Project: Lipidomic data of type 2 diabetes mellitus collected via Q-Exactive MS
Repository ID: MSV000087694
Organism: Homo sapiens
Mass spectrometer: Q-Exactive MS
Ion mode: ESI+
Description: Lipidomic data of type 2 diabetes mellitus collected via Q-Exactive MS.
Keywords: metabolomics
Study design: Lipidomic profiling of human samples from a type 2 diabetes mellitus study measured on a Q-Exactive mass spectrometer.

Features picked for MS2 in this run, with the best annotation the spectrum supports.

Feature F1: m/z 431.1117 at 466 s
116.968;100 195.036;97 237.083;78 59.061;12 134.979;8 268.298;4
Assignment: Not annotated.

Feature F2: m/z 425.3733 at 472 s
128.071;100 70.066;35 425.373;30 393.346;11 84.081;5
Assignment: Ion C25H49N2O3+, likely [M+H]+ of C25H48N2O3; structure open. Class: Carboxylic acids and derivatives. (p = 0.96).
Structure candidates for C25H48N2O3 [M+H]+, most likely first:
- CCCCCCCCCCCCCCCCCCNC(=O)C1CCCN1C(=O)OC (in silico): 0.16
- none of these: 0.84
Annotated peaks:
- 425.373 = precursor
- 128.071 = C6H10NO2+
- 84.081 = C5H10N+
- 70.066 = C4H8N+

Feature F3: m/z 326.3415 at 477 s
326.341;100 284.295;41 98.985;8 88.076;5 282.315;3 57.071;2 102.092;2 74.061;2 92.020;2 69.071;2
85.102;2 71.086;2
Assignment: Ion C21H44NO+, likely [M+H]+ of C21H43NO; structure open. Class: Fatty Acyls. (p = 0.97).
Structure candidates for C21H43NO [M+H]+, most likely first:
- N-propan-2-yloctadecanamide, CCCCCCCCCCCCCCCCCC(=O)NC(C)C: 0.44
- 16-methyl-N-propan-2-ylheptadecanamide, CC(C)CCCCCCCCCCCCCCC(=O)NC(C)C: 0.03
- none of these: 0.53
Annotated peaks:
- 326.341 = precursor
- 284.295 = C18H38NO+ (loss of C3H6)
- 282.315 = C19H40N+ (loss of C2H4O)
- 102.092 = C5H12NO+
- 88.076 = C4H10NO+
- 85.102 = C6H13+
- 74.061 = C3H8NO+
- 71.086 = C5H11+
- 69.071 = C5H9+
- 57.071 = C4H9+

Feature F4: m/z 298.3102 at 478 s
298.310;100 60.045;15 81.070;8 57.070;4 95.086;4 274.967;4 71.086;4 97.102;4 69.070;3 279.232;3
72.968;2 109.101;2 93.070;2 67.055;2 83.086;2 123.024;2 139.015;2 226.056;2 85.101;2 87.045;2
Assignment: Composition C19H40NO+; not identified further. (p = 0.99).
Annotated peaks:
- 298.310 = precursor
- 109.101 = C8H13+
- 97.102 = C7H13+
- 95.086 = C7H11+
- 93.070 = C7H9+
- 85.101 = C6H13+
- 83.086 = C6H11+
- 81.070 = C6H9+
- 71.086 = C5H11+
- 69.070 = C5H9+
- 67.055 = C5H7+
- 60.045 = C2H6NO+
- 57.070 = C4H9+

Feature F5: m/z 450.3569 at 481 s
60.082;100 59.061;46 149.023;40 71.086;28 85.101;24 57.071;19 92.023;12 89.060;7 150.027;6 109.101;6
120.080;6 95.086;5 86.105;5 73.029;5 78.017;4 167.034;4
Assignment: Composition C27H48NO4+; not identified further. Another ion of the same compound would help confirm this. (p = 0.90).
Annotated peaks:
- 167.034 = C8H7O4+
- 149.023 = C8H5O3+
- 109.101 = C8H13+
- 95.086 = C7H11+
- 85.101 = C6H13+
- 73.029 = C3H5O2+
- 71.086 = C5H11+
- 57.071 = C4H9+

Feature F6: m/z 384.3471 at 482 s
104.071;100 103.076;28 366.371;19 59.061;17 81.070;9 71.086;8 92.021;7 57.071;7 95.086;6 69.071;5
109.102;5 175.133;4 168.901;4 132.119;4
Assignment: Ion C23H46NO3+, likely [M+H]+ of C23H45NO3; structure open. (p = 0.94).
Annotated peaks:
- 175.133 = C9H19O3+
- 109.102 = C8H13+
- 104.071 = C4H10NO2+
- 103.076 = C5H11O2+
- 95.086 = C7H11+
- 81.070 = C6H9+
- 71.086 = C5H11+
- 69.071 = C5H9+
- 57.071 = C4H9+

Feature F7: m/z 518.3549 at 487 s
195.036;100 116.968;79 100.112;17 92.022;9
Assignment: Unknown.

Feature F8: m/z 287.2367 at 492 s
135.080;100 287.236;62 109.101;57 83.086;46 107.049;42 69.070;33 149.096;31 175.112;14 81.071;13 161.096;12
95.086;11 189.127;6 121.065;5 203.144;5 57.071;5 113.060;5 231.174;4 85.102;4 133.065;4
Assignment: Composition C20H31O+; not identified further. (p = 1.00).
Annotated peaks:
- 287.236 = precursor
- 231.174 = C16H23O+ (loss of C4H8)
- 203.144 = C14H19O+ (loss of C6H12)
- 189.127 = C13H17O+ (loss of C7H14)
- 175.112 = C12H15O+
- 161.096 = C11H13O+
- 149.096 = C10H13O+
- 135.080 = C9H11O+
- 133.065 = C9H9O+
- 121.065 = C8H9O+
- 109.101 = C8H13+
- 107.049 = C7H7O+
- 95.086 = C7H11+
- 85.102 = C6H13+
- 83.086 = C6H11+
- 81.071 = C6H9+
- 69.070 = C5H9+
- 57.071 = C4H9+

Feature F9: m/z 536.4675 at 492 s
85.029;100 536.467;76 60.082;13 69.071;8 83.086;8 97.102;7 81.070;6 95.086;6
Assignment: Lipid CAR 26:2 (C33H61NO4, [M+H]+); chains and positions are not fixed. (p = 0.98).
Annotated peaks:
- 536.467 = precursor
- 97.102 = C7H13+
- 95.086 = C7H11+
- 85.029 = C4H5O2+
- 83.086 = C6H11+
- 81.070 = C6H9+
- 69.071 = C5H9+
- 60.082 = C3H10N+

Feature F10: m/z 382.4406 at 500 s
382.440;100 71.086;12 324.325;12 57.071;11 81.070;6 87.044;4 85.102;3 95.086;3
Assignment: Composition C26H56N+; not identified further. Class: Organonitrogen compounds. (p = 0.98).
Annotated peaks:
- 382.440 = precursor
- 85.102 = C6H13+
- 71.086 = C5H11+
- 57.071 = C4H9+

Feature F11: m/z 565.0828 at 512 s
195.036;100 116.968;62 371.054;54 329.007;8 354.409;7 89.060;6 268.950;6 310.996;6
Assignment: No confident match or formula.

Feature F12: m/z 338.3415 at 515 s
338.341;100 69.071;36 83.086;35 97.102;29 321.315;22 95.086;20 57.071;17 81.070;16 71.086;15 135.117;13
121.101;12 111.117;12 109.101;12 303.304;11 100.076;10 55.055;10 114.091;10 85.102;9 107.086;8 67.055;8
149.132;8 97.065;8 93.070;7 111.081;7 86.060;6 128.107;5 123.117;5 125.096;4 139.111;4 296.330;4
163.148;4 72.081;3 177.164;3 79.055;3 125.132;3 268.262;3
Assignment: Composition C22H44NO+; not identified further. Class: Fatty Acyls. May be an in-source fragment. (p = 1.00).
Annotated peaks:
- 338.341 = precursor
- 177.164 = C13H21+
- 163.148 = C12H19+
- 149.132 = C11H17+
- 139.111 = C9H15O+
- 135.117 = C10H15+
- 128.107 = C7H14NO+
- 125.132 = C9H17+
- 125.096 = C8H13O+
- 123.117 = C9H15+
- 121.101 = C9H13+
- 114.091 = C6H12NO+
- 111.117 = C8H15+
- 111.081 = C7H11O+
- 109.101 = C8H13+
- 107.086 = C8H11+
- 100.076 = C5H10NO+
- 97.102 = C7H13+
- 97.065 = C6H9O+
- 95.086 = C7H11+
- 93.070 = C7H9+
- 86.060 = C4H8NO+
- 85.102 = C6H13+
- 83.086 = C6H11+
- 81.070 = C6H9+
- 79.055 = C6H7+
- 72.081 = C4H10N+
- 71.086 = C5H11+
- 69.071 = C5H9+
- 67.055 = C5H7+
- 57.071 = C4H9+
- 55.055 = C4H7+
